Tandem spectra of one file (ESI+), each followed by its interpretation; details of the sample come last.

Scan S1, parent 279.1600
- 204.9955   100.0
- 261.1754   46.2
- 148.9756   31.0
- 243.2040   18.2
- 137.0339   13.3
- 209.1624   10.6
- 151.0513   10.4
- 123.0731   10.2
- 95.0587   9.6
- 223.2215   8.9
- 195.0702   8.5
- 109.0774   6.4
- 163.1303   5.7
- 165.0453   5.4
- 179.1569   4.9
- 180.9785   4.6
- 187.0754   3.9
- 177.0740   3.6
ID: Unknown. tR 8.2 min.

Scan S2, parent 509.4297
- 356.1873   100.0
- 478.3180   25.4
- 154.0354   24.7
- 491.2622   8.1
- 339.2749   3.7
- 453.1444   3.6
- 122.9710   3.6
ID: No annotation. tR 5.2 min.

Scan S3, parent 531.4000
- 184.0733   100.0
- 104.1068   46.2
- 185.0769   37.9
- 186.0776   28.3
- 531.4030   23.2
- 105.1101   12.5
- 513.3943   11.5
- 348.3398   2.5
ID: Unassigned. tR 7.7 min.

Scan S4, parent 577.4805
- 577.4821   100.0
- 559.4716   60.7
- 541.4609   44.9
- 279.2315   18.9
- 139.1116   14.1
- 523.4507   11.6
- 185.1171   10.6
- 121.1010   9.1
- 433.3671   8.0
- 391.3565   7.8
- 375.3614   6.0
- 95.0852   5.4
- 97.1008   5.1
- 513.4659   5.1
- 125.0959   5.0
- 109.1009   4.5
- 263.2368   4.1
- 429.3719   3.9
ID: The ion is C36H65O5+. tR 8.2 min.
Assigned peaks: 577.4821 C36H65O5+ precursor | 559.4716 C36H63O4+ (loss of H2O) | 541.4609 C36H61O3+ (loss of 2 H2O) | 523.4507 C36H59O2+ (loss of 3 H2O) | 513.4659 C35H61O2+ (loss of CH2O2 + H2O) | 433.3671 C28H49O3+ | 429.3719 C29H49O2+ | 391.3565 C26H47O2+ | 375.3614 C26H47O+ | 279.2315 C18H31O2+ | 263.2368 C18H31O+ | 185.1171 C10H17O3+ | 139.1116 C9H15O+ | 125.0959 C8H13O+ | 121.1010 C9H13+ | 109.1009 C8H13+ | 97.1008 C7H13+ | 95.0852 C7H11+

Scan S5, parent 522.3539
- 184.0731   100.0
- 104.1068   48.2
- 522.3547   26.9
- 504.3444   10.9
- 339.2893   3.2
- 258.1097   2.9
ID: [M+H]+ of LPC 18:1, C26H52NO7P (rule-based lipid annotation). tR 7.8 min.
Assigned peaks: 522.3547 C26H53NO7P+ precursor | 504.3444 C26H51NO6P+ (loss of H2O) | 184.0731 C5H15NO4P+ | 104.1068 C5H14NO+

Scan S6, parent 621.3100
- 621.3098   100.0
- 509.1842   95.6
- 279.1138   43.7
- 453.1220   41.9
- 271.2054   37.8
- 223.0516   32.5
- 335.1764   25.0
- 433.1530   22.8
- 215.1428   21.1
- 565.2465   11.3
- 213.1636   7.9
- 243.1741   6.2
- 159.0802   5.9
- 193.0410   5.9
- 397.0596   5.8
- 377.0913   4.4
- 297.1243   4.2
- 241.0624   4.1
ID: Likely formula C33H50O7P2 ([M+H]+, ion C33H51O7P2+). Class: Benzene and substituted derivatives. tR 11.9 min.
Assigned peaks: 621.3098 C33H51O7P2+ precursor | 565.2465 C29H43O7P2+ (loss of C4H8) | 509.1842 C25H35O7P2+ | 453.1220 C21H27O7P2+ | 433.1530 C19H31O7P2+ | 397.0596 C17H19O7P2+ | 377.0913 C15H23O7P2+ | 335.1764 C19H28O3P+ | 297.1243 C15H22O4P+ | 279.1138 C15H20O3P+ | 271.2054 C19H27O+ | 243.1741 C17H23O+ | 241.0624 C11H14O4P+ | 223.0516 C11H12O3P+ | 215.1428 C15H19O+ | 213.1636 C16H21+ | 159.0802 C11H11O+
Possible structures for C33H50O7P2 [M+H]+ (probability): 0.30 CC(C)(C)c1ccc(OP2OCC3(CO2)COP(=O)(Oc2ccc(C(C)(C)C)cc2C(C)(C)C)OC3)c(C(C)(C)C)c1 | 0.04 CC(C)(C)c1ccc(OP2(=O)OCC3(CO2)COP(=O)(c2ccc(C(C)(C)C)cc2C(C)(C)C)OC3)c(C(C)(C)C)c1 (in silico) | 0.66 other

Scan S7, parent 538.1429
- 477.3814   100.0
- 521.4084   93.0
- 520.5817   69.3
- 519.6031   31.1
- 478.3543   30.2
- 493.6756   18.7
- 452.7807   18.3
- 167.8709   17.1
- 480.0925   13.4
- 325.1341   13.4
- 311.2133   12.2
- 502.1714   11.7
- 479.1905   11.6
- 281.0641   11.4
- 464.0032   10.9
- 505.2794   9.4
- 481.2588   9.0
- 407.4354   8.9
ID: No confident match or formula. tR 12.2 min.

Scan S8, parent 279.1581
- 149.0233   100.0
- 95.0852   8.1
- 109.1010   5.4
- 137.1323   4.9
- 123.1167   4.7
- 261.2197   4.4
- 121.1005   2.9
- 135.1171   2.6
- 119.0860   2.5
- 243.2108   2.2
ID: C16H22O4, [M+H]+: Dibutyl phthalate or an isomer (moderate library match). CCCCOC(=O)c1ccccc1C(=O)OCCCC. Belongs to Benzenoids / Benzene and substituted derivatives. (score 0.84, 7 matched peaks). tR 6.1 min.
Assigned peaks: 149.0233 C8H5O3+ | 137.1323 C10H17+ | 135.1171 C10H15+ | 123.1167 C9H15+ | 121.1005 C9H13+ | 119.0860 C9H11+ | 109.1010 C8H13+ | 95.0852 C7H11+

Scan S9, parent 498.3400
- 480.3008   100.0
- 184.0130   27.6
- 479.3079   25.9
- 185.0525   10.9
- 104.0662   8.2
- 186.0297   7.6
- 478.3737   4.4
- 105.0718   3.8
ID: Not annotated. tR 7.6 min.

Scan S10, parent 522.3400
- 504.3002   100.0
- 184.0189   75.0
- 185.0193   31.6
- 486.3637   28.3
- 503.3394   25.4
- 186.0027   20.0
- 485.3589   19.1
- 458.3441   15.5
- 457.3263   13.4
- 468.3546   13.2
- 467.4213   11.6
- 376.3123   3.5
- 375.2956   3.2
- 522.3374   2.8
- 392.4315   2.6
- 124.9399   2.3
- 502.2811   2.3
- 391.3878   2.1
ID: Unknown. tR 6.6 min.

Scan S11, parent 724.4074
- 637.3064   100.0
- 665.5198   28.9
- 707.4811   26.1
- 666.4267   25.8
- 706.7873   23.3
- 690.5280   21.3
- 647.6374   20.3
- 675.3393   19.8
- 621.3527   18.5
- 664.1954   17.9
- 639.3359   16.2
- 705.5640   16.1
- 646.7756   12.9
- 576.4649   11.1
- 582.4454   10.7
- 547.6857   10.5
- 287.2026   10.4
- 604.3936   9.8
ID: Not annotated. tR 7.9 min.

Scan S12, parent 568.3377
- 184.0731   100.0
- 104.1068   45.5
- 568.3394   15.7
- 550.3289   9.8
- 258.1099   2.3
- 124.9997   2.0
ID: Fragments are those of a lysophosphatidylcholine. Mass fits LPC 22:6, C30H50NO7P, as [M+H]+. The chain is known only by its carbons and double bonds. tR 6.5 min.
Assigned peaks: 568.3394 C30H51NO7P+ precursor | 550.3289 C30H49NO6P+ (loss of H2O) | 184.0731 C5H15NO4P+ | 104.1068 C5H14NO+

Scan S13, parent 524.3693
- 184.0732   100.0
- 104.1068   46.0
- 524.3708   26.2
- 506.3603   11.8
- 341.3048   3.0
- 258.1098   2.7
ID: [M+H]+ of LPC 18:0, C26H54NO7P (rule-based lipid annotation). The spectrum gives chain length, not branching or attachment site. tR 9.3 min.
Assigned peaks: 524.3708 C26H55NO7P+ precursor | 506.3603 C26H53NO6P+ (loss of H2O) | 184.0732 C5H15NO4P+ | 104.1068 C5H14NO+

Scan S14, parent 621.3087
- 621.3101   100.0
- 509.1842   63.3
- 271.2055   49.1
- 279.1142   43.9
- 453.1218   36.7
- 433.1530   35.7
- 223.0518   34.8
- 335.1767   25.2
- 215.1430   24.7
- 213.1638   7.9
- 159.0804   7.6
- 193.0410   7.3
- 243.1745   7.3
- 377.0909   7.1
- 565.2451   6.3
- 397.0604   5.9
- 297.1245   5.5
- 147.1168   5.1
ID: Likely formula C33H50O7P2 ([M+H]+, ion C33H51O7P2+). Class: Benzene and substituted derivatives. tR 12.4 min.
Assigned peaks: 621.3101 C33H51O7P2+ precursor | 565.2451 C29H43O7P2+ (loss of C4H8) | 509.1842 C25H35O7P2+ | 453.1218 C21H27O7P2+ | 433.1530 C19H31O7P2+ | 397.0604 C17H19O7P2+ | 377.0909 C15H23O7P2+ | 335.1767 C19H28O3P+ | 297.1245 C15H22O4P+ | 279.1142 C15H20O3P+ | 271.2055 C19H27O+ | 243.1745 C17H23O+ | 223.0518 C11H12O3P+ | 215.1430 C15H19O+ | 213.1638 C16H21+ | 159.0804 C11H11O+ | 147.1168 C11H15+
Possible structures for C33H50O7P2 [M+H]+ (probability): 0.30 CC(C)(C)c1ccc(OP2OCC3(CO2)COP(=O)(Oc2ccc(C(C)(C)C)cc2C(C)(C)C)OC3)c(C(C)(C)C)c1 | 0.04 CC(C)(C)c1ccc(OP2(=O)OCC3(CO2)COP(=O)(c2ccc(C(C)(C)C)cc2C(C)(C)C)OC3)c(C(C)(C)C)c1 (in silico) | 0.66 other

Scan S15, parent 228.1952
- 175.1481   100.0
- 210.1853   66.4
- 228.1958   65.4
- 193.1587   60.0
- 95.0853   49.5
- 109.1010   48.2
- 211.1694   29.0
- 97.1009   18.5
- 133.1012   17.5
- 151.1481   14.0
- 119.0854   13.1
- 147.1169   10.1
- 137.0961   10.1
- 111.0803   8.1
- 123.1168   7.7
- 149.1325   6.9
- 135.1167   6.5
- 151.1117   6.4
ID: The ion is C13H26NO2+. Class: Fatty Acyls. tR 10.1 min.
Assigned peaks: 228.1958 C13H26NO2+ precursor | 211.1694 C13H23O2+ (loss of NH3) | 210.1853 C13H24NO+ (loss of H2O) | 193.1587 C13H21O+ (loss of H2O + NH3) | 175.1481 C13H19+ (loss of 2 H2O + NH3) | 151.1481 C11H19+ (loss of C2H7NO2) | 151.1117 C10H15O+ (loss of C3H11NO) | 149.1325 C11H17+ (loss of C2H9NO2) | 147.1169 C11H15+ (loss of C2H11NO2) | 135.1167 C10H15+ (loss of C3H11NO2) | 133.1012 C10H13+ (loss of C3H13NO2) | 123.1168 C9H15+ | 119.0854 C9H11+ | 111.0803 C7H11O+ | 109.1010 C8H13+ | 97.1009 C7H13+ | 95.0853 C7H11+

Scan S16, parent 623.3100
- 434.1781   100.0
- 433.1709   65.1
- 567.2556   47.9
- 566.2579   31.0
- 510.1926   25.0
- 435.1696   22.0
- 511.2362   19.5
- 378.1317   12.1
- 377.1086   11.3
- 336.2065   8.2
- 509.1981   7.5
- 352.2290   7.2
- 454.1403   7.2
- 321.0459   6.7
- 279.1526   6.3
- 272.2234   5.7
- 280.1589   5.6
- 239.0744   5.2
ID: Unassigned. tR 11.9 min.

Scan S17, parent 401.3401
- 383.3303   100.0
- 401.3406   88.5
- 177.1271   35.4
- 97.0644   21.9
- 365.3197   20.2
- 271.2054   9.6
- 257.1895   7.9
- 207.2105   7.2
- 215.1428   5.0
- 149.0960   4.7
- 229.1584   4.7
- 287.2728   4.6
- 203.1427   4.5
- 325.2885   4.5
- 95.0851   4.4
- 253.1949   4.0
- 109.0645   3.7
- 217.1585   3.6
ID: Tentative: 7-alpha-hydroxy-4-cholesten-3-one (C27H44O2, [M+H]+), CC(C)CCCC(C)C1CCC2C3C(O)CC4=CC(=O)CCC4(C)C3CCC12C, or a close isomer. The spectrum does not separate it from 7alpha-Hydroxy-4-cholesten-3-one (CC(C)CCCC(C)C1CCC2C3C(O)C=C4CC(=O)CCC4(C)C3CCC12C). Belongs to Steroids and steroid derivatives. tR 11.3 min.
Assigned peaks: 401.3406 C27H45O2+ precursor | 383.3303 C27H43O+ (loss of H2O) | 365.3197 C27H41+ (loss of 2 H2O) | 325.2885 C24H37+ (loss of C3H8O2) | 287.2728 C21H35+ | 271.2054 C19H27O+ | 257.1895 C18H25O+ | 229.1584 C16H21O+ | 217.1585 C15H21O+ | 207.2105 C15H27+ | 203.1427 C14H19O+ | 177.1271 C12H17O+ | 149.0960 C10H13O+ | 97.0644 C6H9O+ | 95.0851 C7H11+

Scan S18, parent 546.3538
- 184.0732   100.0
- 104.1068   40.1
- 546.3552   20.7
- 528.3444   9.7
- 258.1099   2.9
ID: Level 3: LPC 20:3 | C28H52NO7P | [M+H]+. tR 7.1 min.
Assigned peaks: 546.3552 C28H53NO7P+ precursor | 528.3444 C28H51NO6P+ (loss of H2O) | 184.0732 C5H15NO4P+ | 104.1068 C5H14NO+

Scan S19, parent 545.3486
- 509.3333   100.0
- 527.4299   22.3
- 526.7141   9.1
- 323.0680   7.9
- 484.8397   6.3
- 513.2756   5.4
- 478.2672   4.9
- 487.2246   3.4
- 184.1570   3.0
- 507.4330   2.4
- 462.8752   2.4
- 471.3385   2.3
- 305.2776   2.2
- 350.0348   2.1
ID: No confident match or formula. tR 5.2 min.

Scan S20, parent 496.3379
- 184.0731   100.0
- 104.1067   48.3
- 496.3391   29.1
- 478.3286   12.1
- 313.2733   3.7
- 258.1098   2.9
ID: Level 3: LPC 16:0 | C24H50NO7P | [M+H]+. tR 7.6 min.
Assigned peaks: 496.3391 C24H51NO7P+ precursor | 478.3286 C24H49NO6P+ (loss of H2O) | 184.0731 C5H15NO4P+ | 104.1067 C5H14NO+

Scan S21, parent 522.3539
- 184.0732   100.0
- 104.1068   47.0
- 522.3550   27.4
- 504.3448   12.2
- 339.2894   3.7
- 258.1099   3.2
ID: Lipid: LPC 18:1 (C26H52NO7P, [M+H]+). tR 7.6 min.
Assigned peaks: 522.3550 C26H53NO7P+ precursor | 504.3448 C26H51NO6P+ (loss of H2O) | 184.0732 C5H15NO4P+ | 104.1068 C5H14NO+

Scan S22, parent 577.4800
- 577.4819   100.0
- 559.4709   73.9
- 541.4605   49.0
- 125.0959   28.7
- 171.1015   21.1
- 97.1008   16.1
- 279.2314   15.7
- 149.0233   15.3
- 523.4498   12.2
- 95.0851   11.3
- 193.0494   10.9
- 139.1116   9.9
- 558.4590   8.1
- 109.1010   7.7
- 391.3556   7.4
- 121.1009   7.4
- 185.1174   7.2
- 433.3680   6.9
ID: The ion is C36H65O5+. tR 8.5 min.
Assigned peaks: 577.4819 C36H65O5+ precursor | 559.4709 C36H63O4+ (loss of H2O) | 541.4605 C36H61O3+ (loss of 2 H2O) | 523.4498 C36H59O2+ (loss of 3 H2O) | 433.3680 C28H49O3+ | 391.3556 C26H47O2+ | 279.2314 C18H31O2+ | 193.0494 C10H9O4+ | 185.1174 C10H17O3+ | 171.1015 C9H15O3+ | 149.0233 C8H5O3+ | 139.1116 C9H15O+ | 125.0959 C8H13O+ | 121.1009 C9H13+ | 109.1010 C8H13+ | 97.1008 C7H13+ | 95.0851 C7H11+

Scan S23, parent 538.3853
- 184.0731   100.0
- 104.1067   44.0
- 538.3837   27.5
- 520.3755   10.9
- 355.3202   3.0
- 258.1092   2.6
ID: Fragments are those of a lysophosphatidylcholine. Mass fits LPC 19:0, C27H56NO7P, as [M+H]+. tR 9.9 min.
Assigned peaks: 538.3837 C27H57NO7P+ precursor | 520.3755 C27H55NO6P+ (loss of H2O) | 184.0731 C5H15NO4P+ | 104.1067 C5H14NO+

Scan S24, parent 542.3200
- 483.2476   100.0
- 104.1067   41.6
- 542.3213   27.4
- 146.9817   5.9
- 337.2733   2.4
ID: Likely formula C26H50NO7P ([M+Na]+, ion C26H50NNaO7P+). Class: Glycerophospholipids. tR 6.7 min.
Assigned peaks: 542.3213 C26H50NNaO7P+ precursor | 483.2476 C23H41NaO7P+ (loss of C3H9N) | 146.9817 C2H5NaO4P+ | 104.1067 C5H14NO+

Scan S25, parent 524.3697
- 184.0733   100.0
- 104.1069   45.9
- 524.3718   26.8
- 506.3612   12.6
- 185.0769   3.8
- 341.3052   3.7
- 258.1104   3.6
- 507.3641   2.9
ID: LPC 18:0, C26H54NO7P, [M+H]+; lysophosphatidylcholine by its class-specific fragments. tR 8.9 min.
Assigned peaks: 524.3718 C26H55NO7P+ precursor | 506.3612 C26H53NO6P+ (loss of H2O) | 184.0733 C5H15NO4P+ | 104.1069 C5H14NO+

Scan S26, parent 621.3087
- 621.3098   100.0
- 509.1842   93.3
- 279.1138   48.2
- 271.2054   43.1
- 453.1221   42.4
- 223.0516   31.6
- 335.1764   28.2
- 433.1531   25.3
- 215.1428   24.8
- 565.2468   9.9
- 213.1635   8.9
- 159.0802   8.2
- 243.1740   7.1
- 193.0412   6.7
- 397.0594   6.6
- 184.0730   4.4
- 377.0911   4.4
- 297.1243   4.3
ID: Likely formula C33H50O7P2 ([M+H]+, ion C33H51O7P2+). Class: Benzene and substituted derivatives. tR 12.1 min.
Assigned peaks: 621.3098 C33H51O7P2+ precursor | 565.2468 C29H43O7P2+ (loss of C4H8) | 509.1842 C25H35O7P2+ | 453.1221 C21H27O7P2+ | 433.1531 C19H31O7P2+ | 397.0594 C17H19O7P2+ | 377.0911 C15H23O7P2+ | 335.1764 C19H28O3P+ | 297.1243 C15H22O4P+ | 279.1138 C15H20O3P+ | 271.2054 C19H27O+ | 243.1740 C17H23O+ | 223.0516 C11H12O3P+ | 215.1428 C15H19O+ | 213.1635 C16H21+ | 159.0802 C11H11O+
Possible structures for C33H50O7P2 [M+H]+ (probability): 0.30 CC(C)(C)c1ccc(OP2OCC3(CO2)COP(=O)(Oc2ccc(C(C)(C)C)cc2C(C)(C)C)OC3)c(C(C)(C)C)c1 | 0.04 CC(C)(C)c1ccc(OP2(=O)OCC3(CO2)COP(=O)(c2ccc(C(C)(C)C)cc2C(C)(C)C)OC3)c(C(C)(C)C)c1 (in silico) | 0.66 other

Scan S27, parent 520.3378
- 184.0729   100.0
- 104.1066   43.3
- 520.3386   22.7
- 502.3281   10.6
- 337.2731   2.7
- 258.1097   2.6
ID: Fragments are those of a lysophosphatidylcholine. Mass fits LPC 18:2, C26H50NO7P, as [M+H]+. tR 7.0 min.
Assigned peaks: 520.3386 C26H51NO7P+ precursor | 502.3281 C26H49NO6P+ (loss of H2O) | 184.0729 C5H15NO4P+ | 104.1066 C5H14NO+

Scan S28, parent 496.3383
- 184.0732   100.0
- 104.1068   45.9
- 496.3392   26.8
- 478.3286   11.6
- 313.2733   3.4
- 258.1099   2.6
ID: Lipid: LPC 16:0 (C24H50NO7P, [M+H]+). tR 7.8 min.
Assigned peaks: 496.3392 C24H51NO7P+ precursor | 478.3286 C24H49NO6P+ (loss of H2O) | 184.0732 C5H15NO4P+ | 104.1068 C5H14NO+

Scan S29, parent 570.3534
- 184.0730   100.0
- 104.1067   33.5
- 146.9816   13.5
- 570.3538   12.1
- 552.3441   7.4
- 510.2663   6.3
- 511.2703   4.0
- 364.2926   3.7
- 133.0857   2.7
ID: [M+H]+ of LPC 22:5, C30H52NO7P. tR 6.9 min.
Assigned peaks: 570.3538 C30H53NO7P+ precursor | 552.3441 C30H51NO6P+ (loss of H2O) | 184.0730 C5H15NO4P+ | 104.1067 C5H14NO+

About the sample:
Species: Homo sapiens
MS platform: LTQ Velos ETD
Preparation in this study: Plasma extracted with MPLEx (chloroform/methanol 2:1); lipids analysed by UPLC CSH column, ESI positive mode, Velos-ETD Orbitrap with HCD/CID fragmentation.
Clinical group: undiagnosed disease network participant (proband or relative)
Method: LC-MS/MS lipidomics, positive mode
Material: blood plasma
Data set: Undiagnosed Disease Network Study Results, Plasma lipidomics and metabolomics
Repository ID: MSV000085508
